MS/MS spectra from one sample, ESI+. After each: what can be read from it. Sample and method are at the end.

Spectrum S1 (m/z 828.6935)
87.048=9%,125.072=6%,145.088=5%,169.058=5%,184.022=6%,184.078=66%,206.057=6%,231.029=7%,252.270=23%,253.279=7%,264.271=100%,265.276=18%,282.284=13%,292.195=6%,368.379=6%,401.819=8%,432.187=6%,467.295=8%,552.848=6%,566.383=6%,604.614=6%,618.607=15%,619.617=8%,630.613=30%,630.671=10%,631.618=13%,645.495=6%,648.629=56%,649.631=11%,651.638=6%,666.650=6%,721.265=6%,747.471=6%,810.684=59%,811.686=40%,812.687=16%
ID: Fragments: 810.684 C48H92NO8+, 264.271 C18H34N+, 184.078 C12H10NO+. Ion C48H94NO9+, likely [M+H]+ of C48H93NO9; structure open. Likely class: Sphingolipids. tR 381 s.
Structure candidates for C48H93NO9 [M+H]+, most likely first: CCCCCCCCCCCCCC=CC(O)C(COC1OC(CO)C(O)C(O)C1O)NC(=O)OCCCCCCCCCCCCCCCCCCCCCCC: 21%; not listed: 79%

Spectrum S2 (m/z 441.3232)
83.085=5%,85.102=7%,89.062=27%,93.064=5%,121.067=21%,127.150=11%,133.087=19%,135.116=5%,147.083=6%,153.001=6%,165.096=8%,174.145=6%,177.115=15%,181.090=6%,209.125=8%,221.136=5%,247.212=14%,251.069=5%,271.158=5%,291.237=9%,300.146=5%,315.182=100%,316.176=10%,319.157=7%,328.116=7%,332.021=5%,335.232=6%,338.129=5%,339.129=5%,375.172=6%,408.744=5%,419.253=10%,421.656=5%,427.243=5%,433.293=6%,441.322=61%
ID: Ion formula C25H45O6+; adduct and structure open. Another ion of the same compound would help confirm this. tR 302 s.

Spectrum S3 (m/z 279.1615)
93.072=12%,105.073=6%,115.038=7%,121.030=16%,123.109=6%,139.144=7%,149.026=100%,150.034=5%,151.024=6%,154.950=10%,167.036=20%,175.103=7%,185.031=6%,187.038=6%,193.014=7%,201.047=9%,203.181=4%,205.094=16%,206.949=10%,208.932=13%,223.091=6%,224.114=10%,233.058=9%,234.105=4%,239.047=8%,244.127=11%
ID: Ion C16H23O4+, likely [M+H]+ of C16H22O4; structure open. tR 281 s.
Structure candidates for C16H22O4 [M+H]+, most likely first: Diisobutyl phthalate, CC(C)COC(=O)c1ccccc1C(=O)OCC(C)C: 7%; Dibutyl phthalate, CCCCOC(=O)c1ccccc1C(=O)OCCCC: 3%; not listed: 90%

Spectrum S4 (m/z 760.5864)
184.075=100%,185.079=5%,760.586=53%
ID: Ion C42H83NO8P+, likely [M+H]+ of C42H82NO8P; structure open. Likely class: Glycerophospholipids. tR 369 s.

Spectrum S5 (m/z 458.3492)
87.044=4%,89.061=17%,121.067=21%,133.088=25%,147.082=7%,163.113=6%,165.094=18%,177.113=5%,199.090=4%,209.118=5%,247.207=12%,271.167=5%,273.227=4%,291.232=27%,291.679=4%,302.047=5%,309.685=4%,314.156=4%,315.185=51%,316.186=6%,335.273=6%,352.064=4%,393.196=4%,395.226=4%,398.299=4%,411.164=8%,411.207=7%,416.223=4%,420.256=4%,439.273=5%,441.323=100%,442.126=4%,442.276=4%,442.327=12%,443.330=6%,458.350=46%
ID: Peaks explained: 441.323 C25H45O6+, 315.185 C16H27O6+, 121.067 C8H9O+. Ion C25H48NO6+, likely [M+NH4]+ of C25H44O6; structure open. Likely class: Benzene and substituted derivatives. tR 303 s.
Structure candidates for C25H44O6 [M+NH4]+, most likely first: CCCCCCC(C)(C)c1ccc(OCCOCCOCCOCCOCCO)cc1: 50%; CCCCCCCCCc1ccc(OCCOCCOCCOCCOCCO)cc1: 6%; CCC(C)CCC(CC)c1ccc(OCCOCCOCCOCCOCCO)cc1: 4%; CCCCCC(C)(CC)c1ccc(OCCOCCOCCOCCOCCO)cc1: 4%; not listed: 36%

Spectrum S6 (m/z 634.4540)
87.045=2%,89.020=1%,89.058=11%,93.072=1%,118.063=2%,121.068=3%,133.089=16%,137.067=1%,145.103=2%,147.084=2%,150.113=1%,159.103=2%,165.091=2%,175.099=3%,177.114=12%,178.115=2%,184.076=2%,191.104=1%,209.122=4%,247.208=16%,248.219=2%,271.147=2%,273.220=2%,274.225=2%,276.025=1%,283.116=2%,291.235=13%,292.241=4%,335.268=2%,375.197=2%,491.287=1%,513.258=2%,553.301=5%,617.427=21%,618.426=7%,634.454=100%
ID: Assigned ions: 617.427 C33H61O10+, 133.089 C6H13O3+. Ion formula C33H64NO10+; adduct and structure open. tR 296 s.

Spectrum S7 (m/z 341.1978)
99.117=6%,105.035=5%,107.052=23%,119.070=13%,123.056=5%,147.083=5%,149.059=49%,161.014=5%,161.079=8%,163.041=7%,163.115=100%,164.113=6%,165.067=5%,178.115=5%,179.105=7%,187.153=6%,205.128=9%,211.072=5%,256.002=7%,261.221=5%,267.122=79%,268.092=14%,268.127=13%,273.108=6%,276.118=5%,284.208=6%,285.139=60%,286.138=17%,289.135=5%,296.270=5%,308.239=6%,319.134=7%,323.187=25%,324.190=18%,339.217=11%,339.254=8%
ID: Ion C18H29O6+, likely [M+H]+ of C18H28O6; structure open. tR 192 s.
Structure candidates for C18H28O6 [M+H]+, most likely first: CC(C)(C)c1cc(CCC(=O)OCC(CO)(CO)CO)ccc1O (in silico): 21%; not listed: 79%

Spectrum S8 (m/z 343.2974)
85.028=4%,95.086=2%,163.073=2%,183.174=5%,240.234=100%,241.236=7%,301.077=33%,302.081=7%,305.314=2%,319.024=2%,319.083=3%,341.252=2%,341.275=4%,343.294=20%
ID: Fragments: 240.234 C15H30NO+, 183.174 C12H23O+. Ion formula C19H39N2O3+; adduct and structure open. tR 175 s.

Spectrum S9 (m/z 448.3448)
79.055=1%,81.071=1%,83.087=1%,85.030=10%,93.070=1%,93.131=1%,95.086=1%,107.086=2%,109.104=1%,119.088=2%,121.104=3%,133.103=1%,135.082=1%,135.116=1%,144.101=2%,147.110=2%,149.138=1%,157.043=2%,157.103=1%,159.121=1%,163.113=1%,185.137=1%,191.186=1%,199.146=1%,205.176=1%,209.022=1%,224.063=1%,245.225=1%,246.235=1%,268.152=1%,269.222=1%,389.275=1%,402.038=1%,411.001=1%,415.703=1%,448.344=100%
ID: Peaks explained: 389.275 C24H37O4+, 107.086 C8H11+, 95.086 C7H11+, 93.070 C7H9+, 85.030 C4H5O2+, 81.071 C6H9+. Ion formula C27H46NO4+; adduct and structure open. tR 249 s.

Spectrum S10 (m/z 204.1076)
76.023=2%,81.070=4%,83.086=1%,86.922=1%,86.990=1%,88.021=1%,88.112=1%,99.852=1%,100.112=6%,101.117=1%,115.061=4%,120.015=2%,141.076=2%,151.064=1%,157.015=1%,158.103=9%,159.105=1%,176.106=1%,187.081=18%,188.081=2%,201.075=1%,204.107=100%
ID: Fragment formulas: 187.081 C9H15O2S+, 158.103 C8H16NS+, 100.112 C6H14N+. Ion C9H18NO2S+, likely [M+H]+ of C9H17NO2S; structure open. Likely class: Carboxylic acids and derivatives. tR 125 s.
Structure candidates for C9H17NO2S [M+H]+, most likely first: 2-pentyl-1,3-thiazolidine-4-carboxylic acid, CCCCCC1NC(C(=O)O)CS1: 25%; 2-pentan-2-yl-1,3-thiazolidine-4-carboxylic acid, CCCC(C)C1NC(C(=O)O)CS1: 10%; CC(C)CCC1NC(C(=O)O)CS1 (in silico): 6%; not listed: 59%

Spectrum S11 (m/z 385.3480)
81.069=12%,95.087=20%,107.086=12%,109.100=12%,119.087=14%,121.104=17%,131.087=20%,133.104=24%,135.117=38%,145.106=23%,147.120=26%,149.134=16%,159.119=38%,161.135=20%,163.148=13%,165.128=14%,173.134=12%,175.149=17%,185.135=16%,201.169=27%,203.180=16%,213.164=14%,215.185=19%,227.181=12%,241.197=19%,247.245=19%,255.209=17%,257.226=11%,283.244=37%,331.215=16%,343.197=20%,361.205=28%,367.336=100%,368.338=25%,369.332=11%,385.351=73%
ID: Fragment formulas: 367.336 C27H43+, 283.244 C21H31+, 159.119 C12H15+, 135.117 C10H15+. Ion formula C27H45O+; adduct and structure open. tR 396 s.

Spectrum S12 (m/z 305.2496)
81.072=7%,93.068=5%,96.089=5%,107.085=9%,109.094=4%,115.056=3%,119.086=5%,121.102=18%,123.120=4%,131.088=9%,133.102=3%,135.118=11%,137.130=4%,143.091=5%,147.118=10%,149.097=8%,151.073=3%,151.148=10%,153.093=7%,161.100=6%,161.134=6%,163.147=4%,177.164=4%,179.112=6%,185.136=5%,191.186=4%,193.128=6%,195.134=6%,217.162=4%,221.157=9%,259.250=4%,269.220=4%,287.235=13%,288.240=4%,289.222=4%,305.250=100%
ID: Peaks explained: 135.118 C10H15+, 121.102 C9H13+. Ion formula C20H33O2+; adduct and structure open. tR 392 s.

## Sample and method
Organism: Mus musculus
Instrument: maXis
Material: brain
Treatment: poly I:C, Streptococcus
Study: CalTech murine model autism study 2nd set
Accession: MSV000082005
